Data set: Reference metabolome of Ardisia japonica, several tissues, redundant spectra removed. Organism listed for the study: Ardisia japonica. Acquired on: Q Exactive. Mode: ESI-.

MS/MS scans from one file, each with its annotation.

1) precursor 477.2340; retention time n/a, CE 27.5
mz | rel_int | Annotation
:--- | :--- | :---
59.0138 | 100 | C2H3O2-
71.0138 | 11 | C3H3O2-
88.9881 | 5 | 
89.0244 | 16 | C3H5O3-
101.0246 | 8 | C4H5O3-
113.0243 | 6 | C5H5O3-
119.0350 | 8 | C4H7O4-
161.0455 | 4 | C6H9O5-
179.0559 | 8 | C6H11O6-
395.0296 | 5 | 
399.2025 | 5 | 
417.2119 | 12 | C20H33O9-
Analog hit: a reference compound | CC(C)=CCCC(C)=CCOC1OC(COC2OCC(O)(CO)C2O)C(O)C(O)C1O | [M+CH3COO]- | delta -30.0106 | -CH2O. Ion C22H37O11-, neutral C20H34O9. The link is tentative.

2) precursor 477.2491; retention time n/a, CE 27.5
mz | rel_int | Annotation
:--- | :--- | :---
61.9882 | 3 | 
65.0394 | 3 | 
67.0189 | 4 | C4H3O-
95.0138 | 4 | 
97.0295 | 6 | C5H5O2-
108.0217 | 13 | C6H4O2-•
109.0294 | 18 | C6H5O2-
111.0085 | 3 | 
119.0500 | 5 | C8H7O-
123.0454 | 21 | C7H7O2-
129.0193 | 5 | C5H5O4-
135.0451 | 4 | C8H7O2-
136.0525 | 4 | 
137.0245 | 28 | C7H5O3-
148.0164 | 6 | 
151.0397 | 5 | C8H7O3-
176.0113 | 19 | 
315.2332 | 5 | C21H31O2-
316.0228 | 4 | 
343.2244 | 3 | 
357.2434 | 39 | C23H33O3-
359.2213 | 7 | 
361.2357 | 4 | 
361.2754 | 3 | 
373.2369 | 7 | 
377.2685 | 7 | 
383.2227 | 13 | C24H31O4-
389.2701 | 15 | C24H37O4-
391.2502 | 7 | C23H35O5-
401.2330 | 100 | C24H33O5-
402.2360 | 5 | 
403.2478 | 5 | 
405.2638 | 7 | C24H37O5-
415.2504 | 9 | C25H35O5-
433.2587 | 22 | C25H37O6-
477.2487 | 31 | precursor
Ion C26H37O8-, likely [M-H]- of C26H38O8; structure open. (p = 0.98)

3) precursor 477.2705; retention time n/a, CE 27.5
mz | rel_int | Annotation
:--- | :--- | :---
59.0137 | 100 | C2H3O2-
61.9883 | 26 | 
71.0138 | 11 | C3H3O2-
73.0294 | 4 | 
85.0294 | 5 | C4H5O2-
89.0244 | 5 | C3H5O3-
101.0244 | 9 | C4H5O3-
113.0243 | 4 | C5H5O3-
161.0454 | 7 | C6H9O5-
417.2486 | 28 | C21H37O8-
Composition C23H41O10-; not identified further. Likely class: Prenol lipids. (p = 0.99)

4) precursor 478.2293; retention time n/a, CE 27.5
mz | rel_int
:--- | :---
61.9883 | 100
Precursor ion composition C21H36NO11-; no structure assigned.

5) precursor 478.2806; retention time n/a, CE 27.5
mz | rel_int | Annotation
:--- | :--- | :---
60.0230 | 4 | 
84.0090 | 100 | C3H2NO2-
335.2240 | 5 | C20H31O4-
336.2307 | 36 | C20H32O4-•
393.2643 | 18 | C23H37O5-
Composition C26H40NO7-; not identified further. Likely class: Prenol lipids. (p = 0.92)

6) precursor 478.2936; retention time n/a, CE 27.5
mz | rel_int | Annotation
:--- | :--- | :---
78.9590 | 11 | O3P-
281.2484 | 100 | C18H33O2-
282.2517 | 4 | 
478.2935 | 14 | precursor
Level 3: LPE 18:1 | C23H46NO7P | [M-H]-. Double-bond position and branching are not determined.

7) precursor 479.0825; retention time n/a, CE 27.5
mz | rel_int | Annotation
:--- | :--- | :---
123.0086 | 6 | 
124.0165 | 8 | 
125.0245 | 14 | C6H5O3-
137.0243 | 3 | 
149.0244 | 5 | C8H5O3-
161.0241 | 4 | 
164.0114 | 6 | 
165.0192 | 5 | C8H5O4-
168.0062 | 7 | 
169.0139 | 16 | C7H5O5-
192.0064 | 66 | 
193.0139 | 100 | C9H5O5-
194.0210 | 12 | 
205.0139 | 4 | 
206.0222 | 3 | 
207.0296 | 22 | C10H7O5-
211.0246 | 15 | C9H7O6-
222.0167 | 4 | 
234.0168 | 13 | C11H6O6-•
235.0242 | 9 | C11H7O6-
249.0404 | 5 | C12H9O6-
271.0451 | 6 | 
312.0486 | 9 | 
313.0558 | 7 | C13H13O9-
327.0721 | 4 | 
479.0828 | 100 | precursor
Ion C21H19O13-, likely [M-H]- of C21H20O13; structure open. Likely class: Benzene and substituted derivatives. (p = 1.00)

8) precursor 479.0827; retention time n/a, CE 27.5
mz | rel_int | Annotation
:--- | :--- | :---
107.0139 | 3 | 
109.0294 | 2 | C6H5O2-
123.0088 | 8 | 
124.0166 | 12 | C6H4O3-•
125.0244 | 33 | C6H5O3-
151.0041 | 3 | 
153.0193 | 5 | C7H5O4-
161.0243 | 5 | C9H5O3-
162.0314 | 2 | 
164.0112 | 2 | 
165.0182 | 1 | 
166.0269 | 2 | 
167.0343 | 2 | C8H7O4-
168.0063 | 4 | C7H4O5-•
169.0142 | 36 | C7H5O5-
177.0189 | 2 | C9H5O4-
178.0275 | 2 | 
190.0269 | 7 | C10H6O4-•
192.0063 | 32 | 
193.0140 | 15 | C9H5O5-
194.0220 | 7 | C9H6O5-•
205.0138 | 4 | 
206.0222 | 5 | C10H6O5-•
207.0295 | 9 | C10H7O5-
211.0247 | 3 | C9H7O6-
222.0171 | 3 | 
234.0169 | 18 | C11H6O6-•
235.0250 | 3 | C11H7O6-
249.0404 | 10 | C12H9O6-
271.0476 | 4 | 
294.0382 | 2 | 
309.0613 | 3 | C14H13O8-
312.0493 | 6 | C13H12O9-•
316.0220 | 1 | 
327.0715 | 5 | C14H15O9-
479.0829 | 100 | precursor
Ion C21H19O13-, likely [M-H]- of C21H20O13; structure open. Likely class: Benzene and substituted derivatives. (p = 0.99)

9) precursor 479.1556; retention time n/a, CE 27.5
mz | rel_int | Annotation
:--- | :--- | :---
59.0138 | 27 | C2H3O2-
61.9883 | 13 | 
71.0138 | 25 | C3H3O2-
73.0295 | 10 | C3H5O2-
85.0294 | 8 | C4H5O2-
89.0243 | 13 | C3H5O3-
99.0088 | 8 | C4H3O3-
101.0244 | 16 | C4H5O3-
108.0217 | 35 | C6H4O2-•
109.0297 | 12 | C6H5O2-
113.0243 | 9 | C5H5O3-
123.0089 | 28 | 
123.0453 | 23 | C7H7O2-
124.0166 | 29 | C6H4O3-•
125.0245 | 69 | C6H5O3-
136.0166 | 16 | C7H4O3-•
139.0036 | 8 | 
153.0193 | 10 | C7H5O4-
161.0243 | 12 | C9H5O3-
161.0455 | 7 | C6H9O5-
163.0399 | 9 | C9H7O3-
168.0060 | 9 | 
169.0142 | 66 | C7H5O5-
192.0063 | 47 | 
193.0140 | 21 | C9H5O5-
207.0293 | 16 | C10H7O5-
211.0243 | 17 | C9H7O6-
234.0168 | 15 | C11H6O6-•
249.0394 | 8 | 
271.0446 | 27 | 
272.0691 | 22 | C15H12O5-•
287.0922 | 79 | C16H15O5-
317.0673 | 8 | C16H13O7-
317.1025 | 100 | C17H17O6-
332.0171 | 21 | C15H8O9-•
347.1705 | 13 | 
Composition C23H27O11-; not identified further. (p = 0.99)

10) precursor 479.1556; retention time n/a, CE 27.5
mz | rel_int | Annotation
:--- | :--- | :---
59.0138 | 27 | C2H3O2-
61.9883 | 13 | 
71.0138 | 25 | C3H3O2-
73.0295 | 10 | C3H5O2-
85.0294 | 8 | C4H5O2-
89.0243 | 13 | C3H5O3-
99.0088 | 8 | C4H3O3-
101.0244 | 16 | C4H5O3-
108.0217 | 35 | C6H4O2-•
109.0297 | 12 | C6H5O2-
113.0243 | 9 | C5H5O3-
123.0089 | 28 | 
123.0453 | 23 | C7H7O2-
124.0166 | 29 | C6H4O3-•
125.0245 | 69 | C6H5O3-
136.0166 | 16 | C7H4O3-•
139.0036 | 8 | 
153.0193 | 10 | C7H5O4-
161.0243 | 12 | C9H5O3-
161.0455 | 7 | C6H9O5-
163.0399 | 9 | C9H7O3-
168.0060 | 9 | 
169.0142 | 66 | C7H5O5-
192.0063 | 47 | 
193.0140 | 21 | C9H5O5-
207.0293 | 16 | C10H7O5-
211.0243 | 17 | C9H7O6-
234.0168 | 15 | C11H6O6-•
249.0394 | 8 | 
271.0446 | 27 | 
272.0691 | 22 | C15H12O5-•
287.0922 | 79 | C16H15O5-
317.0673 | 8 | C16H13O7-
317.1025 | 100 | C17H17O6-
332.0171 | 21 | C15H8O9-•
347.1705 | 13 | 
Composition C23H27O11-; not identified further. (p = 0.99)

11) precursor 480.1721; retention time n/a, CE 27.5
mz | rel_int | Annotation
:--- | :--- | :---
59.0138 | 37 | C2H3O2-
61.9883 | 100 | 
71.0138 | 3 | 
331.1758 | 5 | C16H27O7-
373.1862 | 4 | 
Level 4: C19H30NO13-.

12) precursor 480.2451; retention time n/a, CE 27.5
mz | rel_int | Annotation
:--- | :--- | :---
59.0138 | 4 | C2H3O2-
61.9883 | 100 | 
109.0295 | 9 | C6H5O2-
153.0194 | 11 | C7H5O4-
Level 4: C21H38NO11-.

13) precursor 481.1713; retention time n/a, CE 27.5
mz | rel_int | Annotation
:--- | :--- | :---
57.0345 | 5 | C3H5O-
61.9883 | 10 | 
108.0217 | 3 | 
109.0295 | 68 | C6H5O2-
125.0245 | 33 | C6H5O3-
137.0246 | 4 | C7H5O3-
139.0401 | 4 | C7H7O3-
153.0194 | 100 | C7H5O4-
161.0244 | 11 | C9H5O3-
177.0192 | 4 | 
189.0193 | 6 | 
193.0502 | 4 | 
217.0139 | 7 | 
305.0665 | 7 | C15H13O7-
341.0658 | 5 | 
357.0617 | 6 | 
Composition C23H29O11-; not identified further. (p = 0.99)

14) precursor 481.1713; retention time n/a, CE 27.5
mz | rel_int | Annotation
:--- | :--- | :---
59.0138 | 9 | C2H3O2-
61.9883 | 12 | 
127.0765 | 100 | C7H11O2-
147.0452 | 9 | C9H7O2-
161.0607 | 4 | C10H9O2-
171.0663 | 100 | C8H11O4-
481.1703 | 30 | precursor
Composition C23H29O11-; not identified further. Likely class: Fatty Acyls. (p = 1.00)

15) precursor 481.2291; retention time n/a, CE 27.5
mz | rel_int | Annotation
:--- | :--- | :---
59.0138 | 86 | C2H3O2-
71.0138 | 59 | C3H3O2-
73.0294 | 15 | C3H5O2-
83.0503 | 6 | C5H7O-
85.0295 | 12 | C4H5O2-
89.0245 | 51 | C3H5O3-
95.0137 | 4 | 
101.0244 | 26 | C4H5O3-
109.0293 | 5 | C6H5O2-
113.0245 | 17 | C5H5O3-
119.0350 | 22 | C4H7O4-
123.0454 | 9 | C7H7O2-
124.0165 | 5 | 
125.0244 | 19 | C6H5O3-
134.0738 | 5 | 
137.0241 | 4 | C7H5O3-
137.0972 | 4 | C9H13O-
139.0402 | 4 | C7H7O3-
143.0347 | 5 | C6H7O4-
149.0972 | 54 | C10H13O-
153.0192 | 5 | C7H5O4-
161.0455 | 8 | C6H9O5-
167.1077 | 87 | C10H15O2-
169.0141 | 7 | C7H5O5-
179.0563 | 22 | C6H11O6-
205.1230 | 6 | C13H17O2-
223.1348 | 4 | 
241.1432 | 11 | 
259.1545 | 20 | C13H23O5-
295.1182 | 5 | 
296.1221 | 4 | 
311.1132 | 5 | 
318.1128 | 5 | 
319.0823 | 9 | 
400.1420 | 5 | 
421.2079 | 100 | C19H33O10-
Composition C21H37O12-; not identified further. (p = 1.00)

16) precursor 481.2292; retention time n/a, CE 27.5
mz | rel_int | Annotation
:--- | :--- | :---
59.0138 | 75 | C2H3O2-
61.9881 | 4 | 
71.0138 | 34 | C3H3O2-
73.0295 | 9 | C3H5O2-
85.0294 | 8 | C4H5O2-
89.0244 | 34 | C3H5O3-
101.0244 | 16 | C4H5O3-
111.0451 | 3 | 
113.0245 | 14 | C5H5O3-
115.0764 | 3 | 
119.0349 | 12 | C4H7O4-
123.0087 | 3 | 
123.0454 | 6 | C7H7O2-
124.0164 | 4 | 
125.0245 | 13 | C6H5O3-
135.9834 | 4 | 
149.0972 | 29 | C10H13O-
161.0453 | 7 | C6H9O5-
167.0714 | 5 | C9H11O3-
167.1077 | 40 | C10H15O2-
169.0142 | 13 | C7H5O5-
169.0872 | 5 | C9H13O3-
179.0560 | 8 | C6H11O6-
205.1229 | 4 | 
225.1126 | 4 | 
241.1441 | 3 | 
259.1548 | 13 | C13H23O5-
345.1341 | 7 | 
375.0896 | 5 | 
421.2077 | 100 | C19H33O10-
422.2110 | 5 | 
437.1085 | 23 | 
481.2339 | 4 | precursor
Composition C21H37O12-; not identified further. (p = 1.00)

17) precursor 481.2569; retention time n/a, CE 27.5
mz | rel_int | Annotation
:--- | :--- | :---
78.9590 | 43 | O3P-
96.9695 | 3 | 
152.9958 | 60 | C3H6O5P-
171.0065 | 17 | C3H8O6P-
245.0430 | 100 | C6H14O8P-
253.2171 | 65 | C16H29O2-
481.2573 | 50 | precursor
lysophosphatidylglycerol; LPG 16:1; C22H43O9P; [M-H]-.

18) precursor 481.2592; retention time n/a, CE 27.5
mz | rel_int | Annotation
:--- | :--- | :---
93.0347 | 1 | 
108.0216 | 4 | C6H4O2-•
109.0295 | 12 | C6H5O2-
121.0297 | 2 | C7H5O2-
122.0374 | 3 | C7H6O2-•
123.0089 | 3 | 
123.0453 | 2 | C7H7O2-
124.0165 | 3 | C6H4O3-•
125.0244 | 1 | 
135.0454 | 1 | 
137.0244 | 18 | C7H5O3-
138.0324 | 4 | C7H6O3-•
150.0320 | 1 | 
151.0400 | 20 | C8H7O3-
163.0402 | 9 | C9H7O3-
164.0475 | 1 | 
165.0555 | 1 | C9H9O3-
177.0557 | 1 | C10H9O3-
193.0869 | 1 | 
207.1022 | 2 | C12H15O3-
253.2168 | 1 | C16H29O2-
257.1186 | 1 | 
301.1808 | 5 | C19H25O3-
302.1886 | 7 | C19H26O3-•
314.1885 | 1 | 
315.1958 | 3 | C20H27O3-
329.2125 | 2 | C21H29O3-
449.2327 | 5 | C28H33O5-
466.2357 | 28 | C28H34O6-•
467.2348 | 2 | 
481.2593 | 100 | precursor
Tentative composition C29H37O6-. (p = 0.84)
